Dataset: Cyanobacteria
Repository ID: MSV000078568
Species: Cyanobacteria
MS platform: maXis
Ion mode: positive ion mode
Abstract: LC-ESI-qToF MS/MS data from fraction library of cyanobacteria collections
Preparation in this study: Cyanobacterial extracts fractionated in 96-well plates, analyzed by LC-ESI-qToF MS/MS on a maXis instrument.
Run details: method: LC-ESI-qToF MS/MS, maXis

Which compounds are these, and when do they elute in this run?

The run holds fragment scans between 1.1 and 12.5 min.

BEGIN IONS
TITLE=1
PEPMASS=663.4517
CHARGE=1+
158.965 11
226.947 15
362.927 18
383.147 11
430.911 12
439.202 30 C26H32O4P+
440.207 14
495.265 56 C30H40O4P+
496.268 23
497.270 11
551.323 17 C34H48O4P+
607.393 36 C38H56O4P+ (loss of C4H8)
608.392 12
663.452 100 C42H64O4P+ precursor
END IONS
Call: The ion is C42H64O4P+. Estimated probability 0.99. Eluted at 11.6 min.
Chance of each structure for C42H63O4P [M+H]+: Tris(2,4-di-tert-butylphenyl)phosphate, CC(C)(C)c1ccc(OP(=O)(Oc2ccc(C(C)(C)C)cc2C(C)(C)C)Oc2ccc(C(C)(C)C)cc2C(C)(C)C)c(C(C)(C)C)c1, p=0.31; tris(2,6-ditert-butylphenyl) phosphate, CC(C)(C)c1cccc(C(C)(C)C)c1OP(=O)(Oc1c(C(C)(C)C)cccc1C(C)(C)C)Oc1c(C(C)(C)C)cccc1C(C)(C)C, p=0.05; not listed, p=0.64

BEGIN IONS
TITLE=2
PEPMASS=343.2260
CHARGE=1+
109.100 14 C8H13+
143.086 10 C11H11+
149.095 11 C10H13O+
155.084 10 C12H11+
161.098 13
183.120 18
212.120 9
239.181 12 C18H23+
241.193 16 C18H25+
281.189 12 C20H25O+ (loss of C2H6O2)
283.205 100 C20H27O+ (loss of C2H4O2)
284.208 22
301.219 29 C20H29O2+ (loss of C2H2O)
343.228 30 C22H31O3+ precursor
END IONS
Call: The ion is C22H31O3+. Estimated probability 0.92. Eluted at 4.0 min.

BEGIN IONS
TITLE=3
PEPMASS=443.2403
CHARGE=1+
263.041 4
272.932 4
283.206 4
319.110 4
323.199 23
324.202 9
369.201 4 C21H30NaO4+ (loss of C3H6O2)
381.215 6
383.221 42
384.224 10
395.244 4
423.017 4
441.308 5
443.240 100 C24H36NaO6+ precursor
END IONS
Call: The ion is C24H36NaO6+. Estimated probability 0.94. Eluted at 4.1 min.

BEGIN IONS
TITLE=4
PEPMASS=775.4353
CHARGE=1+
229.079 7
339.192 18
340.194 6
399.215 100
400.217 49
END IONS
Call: The ion is C44H64NaO10+. Estimated probability 0.90. Eluted at 4.9 min.

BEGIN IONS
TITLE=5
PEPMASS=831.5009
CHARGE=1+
267.210 5
307.201 7 C20H28NaO+
367.224 98
368.226 29
427.246 100
428.247 26
429.252 5
END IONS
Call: The ion is C48H72NaO10+. Likely class: Prenol lipids. Estimated probability 0.99. Eluted at 6.5 min.

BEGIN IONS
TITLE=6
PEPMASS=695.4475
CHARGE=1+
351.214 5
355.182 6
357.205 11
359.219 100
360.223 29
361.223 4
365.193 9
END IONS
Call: The ion is C40H64NaO8+. Estimated probability 0.97. Eluted at 3.5 min.
